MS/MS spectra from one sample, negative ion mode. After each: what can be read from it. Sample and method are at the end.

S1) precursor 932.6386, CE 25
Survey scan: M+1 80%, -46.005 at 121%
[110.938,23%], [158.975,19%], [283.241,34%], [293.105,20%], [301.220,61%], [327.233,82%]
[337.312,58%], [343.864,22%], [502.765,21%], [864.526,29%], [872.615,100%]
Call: phosphatidylcholine; PC 22:1_22:6; C52H90NO8P; [M+HCOO]-. Chain lengths come from the fragments; sn-positions and double-bond positions are open. Eluted at 10.6 min.
Fragment ions: 293.105 C18H15NO3-• | 327.233 C22H31O2- | 337.312 C22H41O2- | 872.615 C51H87NO8P- loss of C2H4O2

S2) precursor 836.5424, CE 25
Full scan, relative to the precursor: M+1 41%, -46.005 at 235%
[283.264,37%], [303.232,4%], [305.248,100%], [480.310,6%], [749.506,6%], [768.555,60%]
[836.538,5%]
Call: Composition C44H80NNaO10P-; not identified further. Likely class: Glycerophospholipids. This ion alone may not settle the call. Eluted at 10.6 min.
Fragment ions: 283.264 C18H35O2- | 303.232 C20H31O2- | 305.248 C20H33O2- | 768.555 C43H79NO8P- loss of CHNaO2 | 836.538 C44H80NNaO10P- precursor

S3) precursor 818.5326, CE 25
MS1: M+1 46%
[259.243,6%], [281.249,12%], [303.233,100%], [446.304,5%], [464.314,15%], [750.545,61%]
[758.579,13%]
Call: Lipid PE O-38:5 (C43H78NO7P, [M-H+HCOONa]-); chains and positions are not fixed. This ion alone may not settle the call. Eluted at 10.6 min.
Fragment ions: 259.243 C19H31- | 281.249 C18H33O2- | 303.233 C20H31O2- | 750.545 C43H77NO7P- loss of CHNaO2

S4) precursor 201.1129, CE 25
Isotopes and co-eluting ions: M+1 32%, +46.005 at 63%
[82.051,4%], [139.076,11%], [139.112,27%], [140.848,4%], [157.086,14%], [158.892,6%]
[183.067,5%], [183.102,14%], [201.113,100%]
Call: Unassigned. Eluted at 10.7 min.

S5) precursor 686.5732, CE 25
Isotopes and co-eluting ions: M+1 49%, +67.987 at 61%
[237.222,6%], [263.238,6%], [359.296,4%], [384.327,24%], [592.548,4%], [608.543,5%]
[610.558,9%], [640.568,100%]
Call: Composition C43H76NO5-; not identified further. Likely class: Sphingolipids. Eluted at 10.7 min.
Fragment ions: 237.222 C16H29O- | 263.238 C18H31O- | 359.296 C24H39O2- | 384.327 C26H42NO- | 640.568 C42H74NO3- loss of CH2O2

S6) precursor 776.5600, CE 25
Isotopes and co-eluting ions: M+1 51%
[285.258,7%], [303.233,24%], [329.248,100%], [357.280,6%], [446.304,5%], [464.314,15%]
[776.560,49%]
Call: Likely formula C45H80NO7P ([M-H]-, ion C45H79NO7P-). Likely class: Glycerophospholipids. Eluted at 10.7 min.
Fragment ions: 285.258 C21H33- | 303.233 C20H31O2- | 329.248 C22H33O2- | 357.280 C24H37O2- | 446.304 C23H45NO5P- | 464.314 C23H47NO6P- | 776.560 C45H79NO7P- precursor

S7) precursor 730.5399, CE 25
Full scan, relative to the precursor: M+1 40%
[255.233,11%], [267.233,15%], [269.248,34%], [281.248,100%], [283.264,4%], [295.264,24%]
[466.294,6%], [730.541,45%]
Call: Lipid: PE 17:0_18:1 (C40H78NO8P, [M-H]-). Eluted at 10.7 min.
Fragment ions: 255.233 C16H31O2- | 267.233 C17H31O2- | 269.248 C17H33O2- | 281.248 C18H33O2- | 283.264 C18H35O2- | 295.264 C19H35O2- | 466.294 C22H45NO7P- | 730.541 C40H77NO8P- precursor

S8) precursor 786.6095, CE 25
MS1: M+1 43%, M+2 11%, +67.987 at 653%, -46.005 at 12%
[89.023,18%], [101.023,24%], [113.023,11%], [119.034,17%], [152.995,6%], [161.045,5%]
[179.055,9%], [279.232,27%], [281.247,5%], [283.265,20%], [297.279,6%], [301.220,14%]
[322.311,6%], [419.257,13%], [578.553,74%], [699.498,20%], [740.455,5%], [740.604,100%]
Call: Composition C44H84NO10-; not identified further. Eluted at 10.7 min.
Fragment ions: 101.023 C4H5O3- | 113.023 C5H5O3- | 119.034 C4H7O4- | 161.045 C6H9O5- | 179.055 C6H11O6- | 279.232 C18H31O2- | 281.247 C18H33O2- | 283.265 C18H35O2- | 297.279 C19H37O2- | 322.311 C21H40NO- | 578.553 C37H72NO3- | 740.604 C43H82NO8- loss of CH2O2

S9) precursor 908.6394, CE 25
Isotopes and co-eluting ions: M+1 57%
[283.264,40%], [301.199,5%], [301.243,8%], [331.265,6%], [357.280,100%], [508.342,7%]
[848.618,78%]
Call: [M+HCOO]- of PC 18:0_24:5, C50H90NO8P (rule-based lipid annotation). Chain lengths come from the fragments; sn-positions and double-bond positions are open. Eluted at 10.7 min.
Fragment ions: 283.264 C18H35O2- | 331.265 C22H35O2- | 357.280 C24H37O2- | 848.618 C49H87NO8P- loss of C2H4O2

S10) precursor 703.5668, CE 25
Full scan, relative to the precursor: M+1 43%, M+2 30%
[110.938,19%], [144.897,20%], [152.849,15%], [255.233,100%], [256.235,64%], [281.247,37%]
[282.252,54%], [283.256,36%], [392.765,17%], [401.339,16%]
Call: No annotation. Eluted at 10.7 min.

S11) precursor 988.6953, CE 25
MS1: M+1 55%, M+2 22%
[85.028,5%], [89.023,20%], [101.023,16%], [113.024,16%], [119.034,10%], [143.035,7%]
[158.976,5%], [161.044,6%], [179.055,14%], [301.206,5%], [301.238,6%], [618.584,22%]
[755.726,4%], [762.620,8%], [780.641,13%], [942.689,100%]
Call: Composition C53H98NO15-; not identified further. Eluted at 10.8 min.
Fragment ions: 101.023 C4H5O3- | 113.024 C5H5O3- | 119.034 C4H7O4- | 143.035 C6H7O4- | 179.055 C6H11O6- | 301.238 C17H33O4- | 618.584 C40H76NO3- | 942.689 C52H96NO13- loss of CH2O2

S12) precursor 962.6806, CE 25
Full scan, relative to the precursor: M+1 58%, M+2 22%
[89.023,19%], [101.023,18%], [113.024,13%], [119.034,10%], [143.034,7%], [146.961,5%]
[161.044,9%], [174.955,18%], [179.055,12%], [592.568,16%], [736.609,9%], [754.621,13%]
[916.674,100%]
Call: Composition C51H96NO15-; not identified further. Likely class: Sphingolipids. Eluted at 10.8 min.
Fragment ions: 113.024 C5H5O3- | 119.034 C4H7O4- | 143.034 C6H7O4- | 161.044 C6H9O5- | 179.055 C6H11O6- | 592.568 C38H74NO3- | 736.609 C44H82NO7- | 754.621 C44H84NO8- | 916.674 C50H94NO13- loss of CH2O2

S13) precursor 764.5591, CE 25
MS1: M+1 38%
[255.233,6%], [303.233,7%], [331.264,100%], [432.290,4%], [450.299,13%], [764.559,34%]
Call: Likely formula C44H80NO7P ([M-H]-, ion C44H79NO7P-). Likely class: Glycerophospholipids. Eluted at 10.9 min.
Fragment ions: 255.233 C16H31O2- | 303.233 C20H31O2- | 331.264 C22H35O2- | 450.299 C22H45NO6P- | 764.559 C44H79NO7P- precursor

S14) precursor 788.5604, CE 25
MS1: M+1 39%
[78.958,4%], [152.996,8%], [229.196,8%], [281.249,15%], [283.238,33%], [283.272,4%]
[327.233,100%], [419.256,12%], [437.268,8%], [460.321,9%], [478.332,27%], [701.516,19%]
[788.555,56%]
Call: Likely formula C46H80NO7P ([M-H]-, ion C46H79NO7P-). Likely class: Glycerophospholipids. Eluted at 10.9 min.
Fragment ions: 152.996 C3H6O5P- | 229.196 C17H25- | 281.249 C18H33O2- | 327.233 C22H31O2- | 419.256 C21H40O6P- | 437.268 C21H42O7P- | 478.332 C31H44NO3- | 788.555 C46H79NO7P- precursor

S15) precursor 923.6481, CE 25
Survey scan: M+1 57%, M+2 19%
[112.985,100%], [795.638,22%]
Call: Composition C49H93N2NaO10P-; not identified further. This ion alone may not settle the call. Eluted at 10.9 min.
Fragment ions: 112.985 C2H2NaO4- | 795.638 C46H88N2O6P-

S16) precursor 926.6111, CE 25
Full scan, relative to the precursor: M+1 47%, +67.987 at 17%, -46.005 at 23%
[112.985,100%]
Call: Unassigned. Eluted at 11.0 min.

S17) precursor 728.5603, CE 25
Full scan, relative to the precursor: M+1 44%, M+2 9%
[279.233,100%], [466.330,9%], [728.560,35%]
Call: [M-H]- of PE O-36:2, C41H80NO7P; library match, given at the level the spectrum supports. Sum composition; the individual chains are not resolved. Eluted at 11.2 min.
Fragment ions: 279.233 C18H31O2- | 466.330 C23H49NO6P- | 728.560 C41H79NO7P- precursor

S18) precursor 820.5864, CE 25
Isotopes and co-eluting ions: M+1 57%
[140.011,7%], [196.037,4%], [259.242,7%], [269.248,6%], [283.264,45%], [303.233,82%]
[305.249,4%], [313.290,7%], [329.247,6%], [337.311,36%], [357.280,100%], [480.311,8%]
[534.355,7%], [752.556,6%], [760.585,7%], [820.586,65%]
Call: Lipid: PE 42:5 (C47H84NO8P, [M-H]-). Eluted at 11.3 min.
Fragment ions: 196.037 C5H11NO5P- | 259.242 C19H31- | 269.248 C17H33O2- | 283.264 C18H35O2- | 303.233 C20H31O2- | 305.249 C20H33O2- | 313.290 C23H37- | 329.247 C22H33O2- | 337.311 C22H41O2- | 357.280 C24H37O2- | 534.355 C27H53NO7P- | 820.586 C47H83NO8P- precursor

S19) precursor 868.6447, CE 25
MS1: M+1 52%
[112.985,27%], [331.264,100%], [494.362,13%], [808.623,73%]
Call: Unknown. Eluted at 11.3 min.

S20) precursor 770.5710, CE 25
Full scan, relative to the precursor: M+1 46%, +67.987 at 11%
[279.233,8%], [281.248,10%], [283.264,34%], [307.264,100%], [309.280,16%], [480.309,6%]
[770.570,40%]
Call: [M-H]- of PE 18:0_20:2, C43H82NO8P (rule-based lipid annotation). Chain lengths come from the fragments; sn-positions and double-bond positions are open. Eluted at 11.3 min.
Fragment ions: 279.233 C18H31O2- | 281.248 C18H33O2- | 283.264 C18H35O2- | 307.264 C20H35O2- | 309.280 C20H37O2- | 480.309 C23H47NO7P- | 770.570 C43H81NO8P- precursor

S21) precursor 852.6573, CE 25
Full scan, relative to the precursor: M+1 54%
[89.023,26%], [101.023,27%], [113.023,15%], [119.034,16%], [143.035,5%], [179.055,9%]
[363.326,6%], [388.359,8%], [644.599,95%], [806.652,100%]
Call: Composition C49H90NO10-; not identified further. Likely class: Sphingolipids. Eluted at 11.4 min.
Fragment ions: 113.023 C5H5O3- | 143.035 C6H7O4- | 179.055 C6H11O6- | 363.326 C24H43O2- | 388.359 C26H46NO- | 644.599 C42H78NO3- | 806.652 C48H88NO8- loss of CH2O2

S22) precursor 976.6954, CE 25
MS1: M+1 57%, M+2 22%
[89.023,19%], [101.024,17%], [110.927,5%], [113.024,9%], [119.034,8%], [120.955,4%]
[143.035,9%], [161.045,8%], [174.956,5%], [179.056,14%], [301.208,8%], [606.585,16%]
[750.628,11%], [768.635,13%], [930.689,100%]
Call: Composition C52H98NO15-; not identified further. Likely class: Sphingolipids. Eluted at 11.4 min.
Fragment ions: 101.024 C4H5O3- | 113.024 C5H5O3- | 143.035 C6H7O4- | 161.045 C6H9O5- | 179.056 C6H11O6- | 768.635 C45H86NO8- | 930.689 C51H96NO13- loss of CH2O2

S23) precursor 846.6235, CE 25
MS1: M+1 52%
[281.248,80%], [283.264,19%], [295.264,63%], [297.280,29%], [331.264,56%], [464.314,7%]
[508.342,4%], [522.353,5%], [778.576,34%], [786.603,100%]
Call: Lipid: PC 37:1 (C45H88NO8P, [M+HCOO]-). Sum composition; the individual chains are not resolved. Eluted at 11.4 min.
Fragment ions: 281.248 C18H33O2- | 283.264 C18H35O2- | 295.264 C19H35O2- | 297.280 C19H37O2- | 331.264 C22H35O2- | 464.314 C23H47NO6P- | 778.576 C45H81NO7P- loss of CH8O3 | 786.603 C44H85NO8P- loss of C2H4O2

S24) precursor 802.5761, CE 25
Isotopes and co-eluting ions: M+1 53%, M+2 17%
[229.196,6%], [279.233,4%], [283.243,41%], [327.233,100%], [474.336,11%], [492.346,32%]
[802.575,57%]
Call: Composition C47H81NO7P-; not identified further. Likely class: Glycerophospholipids. Eluted at 11.5 min.
Fragment ions: 229.196 C17H25- | 279.233 C18H31O2- | 283.243 C21H31- | 327.233 C22H31O2- | 474.336 C25H49NO5P- | 492.346 C25H51NO6P- | 802.575 C47H81NO7P- precursor

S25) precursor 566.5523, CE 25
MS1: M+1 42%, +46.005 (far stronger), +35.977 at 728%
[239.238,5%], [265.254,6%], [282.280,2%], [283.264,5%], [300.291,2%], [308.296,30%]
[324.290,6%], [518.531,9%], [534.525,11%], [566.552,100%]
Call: Composition C36H72NO3-; not identified further. Likely class: Sphingolipids. Eluted at 11.5 min.
Fragment ions: 239.238 C16H31O- | 265.254 C18H33O- | 282.280 C18H36NO- | 283.264 C18H35O2- | 300.291 C18H38NO2- | 308.296 C20H38NO- | 324.290 C20H38NO2- | 518.531 C35H68NO- loss of CH4O2 | 534.525 C35H68NO2- loss of CH4O | 566.552 C36H72NO3- precursor

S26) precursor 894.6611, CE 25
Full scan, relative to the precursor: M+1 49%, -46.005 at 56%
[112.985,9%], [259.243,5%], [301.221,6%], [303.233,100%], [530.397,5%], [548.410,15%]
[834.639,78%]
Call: Composition C51H93NO9P-; not identified further. Eluted at 11.6 min.
Fragment ions: 259.243 C19H31- | 303.233 C20H31O2- | 530.397 C29H57NO5P- | 548.410 C29H59NO6P- | 834.639 C49H89NO7P- loss of C2H4O2

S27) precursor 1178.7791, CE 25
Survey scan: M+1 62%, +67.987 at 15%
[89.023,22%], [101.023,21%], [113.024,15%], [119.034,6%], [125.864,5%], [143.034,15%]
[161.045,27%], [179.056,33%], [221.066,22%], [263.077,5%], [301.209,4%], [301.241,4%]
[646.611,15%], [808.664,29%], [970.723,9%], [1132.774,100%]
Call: Composition C61H112NO20-; not identified further. Likely class: Sphingolipids. Eluted at 11.6 min.
Fragment ions: 101.023 C4H5O3- | 113.024 C5H5O3- | 119.034 C4H7O4- | 143.034 C6H7O4- | 161.045 C6H9O5- | 179.056 C6H11O6- | 221.066 C8H13O7- | 263.077 C10H15O8- | 1132.774 C60H110NO18- loss of CH2O2

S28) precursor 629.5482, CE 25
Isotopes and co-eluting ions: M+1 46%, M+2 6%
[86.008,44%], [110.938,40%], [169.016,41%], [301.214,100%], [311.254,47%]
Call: Unassigned. Eluted at 11.6 min.

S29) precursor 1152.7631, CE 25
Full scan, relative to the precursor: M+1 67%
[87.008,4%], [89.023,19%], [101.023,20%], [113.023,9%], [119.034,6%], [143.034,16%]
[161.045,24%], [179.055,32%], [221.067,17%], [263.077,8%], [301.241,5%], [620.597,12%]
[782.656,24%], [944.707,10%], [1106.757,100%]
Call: Composition C59H110NO20-; not identified further. Likely class: Sphingolipids. Eluted at 11.7 min.
Fragment ions: 143.034 C6H7O4- | 161.045 C6H9O5- | 179.055 C6H11O6- | 221.067 C8H13O7- | 263.077 C10H15O8- | 1106.757 C58H108NO18- loss of CH2O2

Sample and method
Source: Mus musculus
Instrument: Thermo Q Exactive Plus Orbitrap
Genotype: wild type
Method: negative mode, reversed phase C18
Time: 3 h NAC
Treatment: 24 h fasting then N-acetylcysteine
Material: liver
Run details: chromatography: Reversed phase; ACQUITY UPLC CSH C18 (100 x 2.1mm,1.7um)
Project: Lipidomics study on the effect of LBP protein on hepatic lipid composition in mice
